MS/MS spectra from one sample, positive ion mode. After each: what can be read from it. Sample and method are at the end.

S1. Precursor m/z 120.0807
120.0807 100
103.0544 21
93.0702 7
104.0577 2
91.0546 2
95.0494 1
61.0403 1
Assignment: Composition C8H10N+; not identified further. Eluted at 0.5 min.
Fragment ions: 91.0546: C7H7+ (loss of CH3N); 93.0702: C7H9+ (loss of HCN); 103.0544: C8H7+ (loss of NH3); 120.0807: C8H10N+ precursor

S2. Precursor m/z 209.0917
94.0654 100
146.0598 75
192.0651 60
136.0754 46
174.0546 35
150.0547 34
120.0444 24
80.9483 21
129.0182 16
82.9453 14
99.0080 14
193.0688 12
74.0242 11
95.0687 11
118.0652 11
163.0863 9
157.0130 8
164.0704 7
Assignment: [M+H]+, C10H12N2O3, Nc1ccccc1C(=O)CC(N)C(=O)O, Kynurenine [level 2]. Class: Organic oxygen compounds / Organooxygen compounds. Eluted at 0.5 min.
Fragment ions: 74.0242: C2H4NO2+; 94.0654: C6H8N+ (*c1ccccc1N); 99.0080: C4H3O3+; 118.0652: C8H8N+ (loss of C2H5NO3); 120.0444: C7H6NO+ (*C(=O)c1ccccc1N); 136.0754: C8H10NO+ (*CC(=O)c1ccccc1N); 146.0598: C9H8NO+ (loss of CH5NO2); 150.0547: C8H8NO2+ (loss of C2H5NO); 163.0863: C9H11N2O+ (loss of CH2O2); 164.0704: C9H10NO2+ (loss of CH3NO); 174.0546: C10H8NO2+ (loss of H2O + NH3); 192.0651: C10H10NO3+ (loss of NH3)

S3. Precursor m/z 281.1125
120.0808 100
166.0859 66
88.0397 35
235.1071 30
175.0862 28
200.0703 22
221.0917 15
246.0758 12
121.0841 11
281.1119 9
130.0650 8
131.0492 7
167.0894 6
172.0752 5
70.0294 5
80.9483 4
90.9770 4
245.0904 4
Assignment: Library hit: Asp-Phe; C13H16N2O5; [M+H]+; NC(CC(=O)O)C(=O)NC(Cc1ccccc1)C(=O)O. (Organic acids and derivatives > Carboxylic acids and derivatives). Eluted at 1.1 min.
Fragment ions: 70.0294: C3H4NO+; 88.0397: C3H6NO2+; 120.0808: C8H10N+ phenylalanine immonium; 130.0650: C9H8N+; 131.0492: C9H7O+; 166.0859: C9H12NO2+ (*NC(Cc1ccccc1)C(=O)O); 172.0752: C11H10NO+; 175.0862: C10H11N2O+; 200.0703: C12H10NO2+ (loss of CH7NO3); 221.0917: C11H13N2O3+ (*C(N)C(=O)NC(Cc1ccccc1)C(=O)O); 235.1071: C12H15N2O3+ (loss of CH2O2); 246.0758: C13H12NO4+ (loss of H2O + NH3); 281.1119: C13H17N2O5+ precursor

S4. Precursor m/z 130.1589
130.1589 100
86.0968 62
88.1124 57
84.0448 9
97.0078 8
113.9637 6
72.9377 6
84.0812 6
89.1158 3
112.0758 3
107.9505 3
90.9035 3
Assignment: Composition C8H20N+; not identified further. Class: Organonitrogen compounds. Eluted at 0.4 min.
Fragment ions: 86.0968: C5H12N+ (loss of C3H8); 88.1124: C5H14N+ (loss of C3H6); 130.1589: C8H20N+ precursor

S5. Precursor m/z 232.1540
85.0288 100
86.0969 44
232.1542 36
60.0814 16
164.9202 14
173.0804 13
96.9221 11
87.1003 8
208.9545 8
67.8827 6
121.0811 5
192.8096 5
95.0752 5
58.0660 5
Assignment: Fragments are those of a acylcarnitine. Mass fits CAR 4:0, C11H21NO4, as [M+H]+. The spectrum gives chain length, not branching or attachment site. Eluted at 0.7 min.
Fragment ions: 58.0660: C3H8N+; 60.0814: C3H10N+; 85.0288: C4H5O2+; 86.0969: C5H12N+; 173.0804: C8H13O4+ (loss of C3H9N); 232.1542: C11H22NO4+ precursor

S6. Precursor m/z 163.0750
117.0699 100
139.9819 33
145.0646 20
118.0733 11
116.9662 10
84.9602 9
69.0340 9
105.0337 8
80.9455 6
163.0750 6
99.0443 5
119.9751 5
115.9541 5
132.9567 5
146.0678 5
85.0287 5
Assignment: C10H11O2+; most likely C10H10O2 as [M+H]+. No structure assigned. Eluted at 0.5 min.
Chance of each structure for C10H10O2 [M+H]+: 4-phenylbut-3-enoic acid, O=C(O)CC=Cc1ccccc1 (25%); other (75%)
Fragment ions: 69.0340: C4H5O+ (loss of C6H6O); 85.0287: C4H5O2+ (loss of C6H6); 99.0443: C5H7O2+ (loss of C5H4); 105.0337: C7H5O+ (loss of C3H6O); 117.0699: C9H9+ (loss of CH2O2); 145.0646: C10H9O+ (loss of H2O); 163.0750: C10H11O2+ precursor

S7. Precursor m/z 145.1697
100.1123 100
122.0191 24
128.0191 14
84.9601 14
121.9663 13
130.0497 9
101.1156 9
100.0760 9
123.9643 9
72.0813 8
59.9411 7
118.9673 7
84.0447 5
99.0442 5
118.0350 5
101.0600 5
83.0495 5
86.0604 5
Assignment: C8H21N2+; most likely C8H20N2 as [M+H]+. No structure assigned. Class: Organonitrogen compounds. Eluted at 0.9 min.
Fragment ions: 72.0813: C4H10N+ (loss of C4H11N); 100.1123: C6H14N+ (loss of C2H7N)

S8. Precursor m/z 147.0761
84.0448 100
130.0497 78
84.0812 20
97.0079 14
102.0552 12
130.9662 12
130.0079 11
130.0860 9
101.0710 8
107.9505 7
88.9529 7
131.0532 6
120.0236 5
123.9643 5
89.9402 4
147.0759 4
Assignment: Best structure, with high confidence: Glutamine, NC(=O)CCC(N)C(=O)O (C5H10N2O3, [M+H]+). Class: Carboxylic acids and derivatives. Eluted at 0.4 min.
Chance of each structure for C5H10N2O3 [M+H]+: Glutamine, NC(=O)CCC(N)C(=O)O (94%); other (6%)
Fragment ions: 84.0448: C4H6NO+ (loss of CH5NO2); 101.0710: C4H9N2O+ (loss of CH2O2); 102.0552: C4H8NO2+ (loss of CH3NO); 130.0497: C5H8NO3+ (loss of NH3); 147.0759: C5H11N2O3+ precursor

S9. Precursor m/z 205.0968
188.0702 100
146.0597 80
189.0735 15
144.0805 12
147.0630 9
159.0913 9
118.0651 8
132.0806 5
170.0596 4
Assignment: Tryptophan, C11H12N2O2, [M+H]+, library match (level 2). SMILES NC(Cc1c[nH]c2ccccc12)C(=O)O Alternative with the same formula: O=C(O)CNCc1c[nH]c2ccccc12. Class: Organoheterocyclic compounds > Indoles and derivatives. Eluted at 1.0 min.
Fragment ions: 118.0651: C8H8N+ (loss of C3H5NO2); 132.0806: C9H10N+ (loss of C2H3NO2); 144.0805: C10H10N+ (loss of CH3NO2); 146.0597: C9H8NO+ (loss of C2H5NO); 159.0913: C10H11N2+ (loss of CH2O2); 170.0596: C11H8NO+ (loss of H2O + NH3); 188.0702: C11H10NO2+ (loss of NH3)

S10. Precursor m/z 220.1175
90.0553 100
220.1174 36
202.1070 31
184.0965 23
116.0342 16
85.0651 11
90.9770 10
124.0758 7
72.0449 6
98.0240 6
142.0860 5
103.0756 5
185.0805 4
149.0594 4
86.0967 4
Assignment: Neutral formula C9H17NO5 ([M+H]+); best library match pantothenic acid, SMILES CC(C)(CO)C(O)C(=O)NCCC(=O)O. Belongs to Organooxygen compounds. Eluted at 0.6 min.
Fragment ions: 72.0449: C3H6NO+; 85.0651: C5H9O+; 86.0967: C5H12N+; 90.0553: C3H8NO2+; 98.0240: C4H4NO2+; 103.0756: C5H11O2+ (*C(O)C(C)(C)CO); 116.0342: C4H6NO3+ (*C(=O)NCCC(=O)O); 124.0758: C7H10NO+ (loss of C2H8O4); 142.0860: C7H12NO2+ (loss of C2H6O3); 184.0965: C9H14NO3+ (loss of 2 H2O); 202.1070: C9H16NO4+ (loss of H2O); 220.1174: C9H18NO5+ precursor

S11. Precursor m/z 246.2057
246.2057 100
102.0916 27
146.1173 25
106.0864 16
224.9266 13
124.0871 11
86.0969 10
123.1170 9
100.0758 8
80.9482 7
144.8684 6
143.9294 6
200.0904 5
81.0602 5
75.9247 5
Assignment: Composition C13H28NO3+; not identified further. Eluted at 0.4 min.
Fragment ions: 86.0969: C5H12N+; 100.0758: C5H10NO+; 102.0916: C5H12NO+; 106.0864: C4H12NO2+; 123.1170: C9H15+; 146.1173: C7H16NO2+; 246.2057: C13H28NO3+ precursor

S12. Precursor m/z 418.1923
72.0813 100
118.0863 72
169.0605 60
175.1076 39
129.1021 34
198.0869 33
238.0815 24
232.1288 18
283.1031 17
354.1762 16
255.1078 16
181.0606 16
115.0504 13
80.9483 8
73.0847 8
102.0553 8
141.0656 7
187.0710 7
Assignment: C16H28N5O8+; most likely C16H27N5O8 as [M+H]+. No structure assigned. Class: Polypeptides. Eluted at 0.4 min.
Chance of each structure for C16H27N5O8 [M+H]+: CC(C)C(NC(=O)CNC(=O)CNC(=O)CNC(=O)C(N)CCC(=O)O)C(=O)O (in silico) (21%); other (79%)
Fragment ions: 72.0813: C4H10N+; 102.0553: C4H8NO2+; 115.0504: C4H7N2O2+; 118.0863: C5H12NO2+; 129.1021: C6H13N2O+; 141.0656: C6H9N2O2+; 169.0605: C7H9N2O3+; 175.1076: C7H15N2O3+; 181.0606: C8H9N2O3+; 187.0710: C7H11N2O4+; 198.0869: C8H12N3O3+; 232.1288: C9H18N3O4+; 238.0815: C10H12N3O4+; 283.1031: C11H15N4O5+; 354.1762: C15H24N5O5+ (loss of CH2O2 + H2O)

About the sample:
Source: Homo sapiens
Acquired on: Q Exactive
Material: blood plasma
Title: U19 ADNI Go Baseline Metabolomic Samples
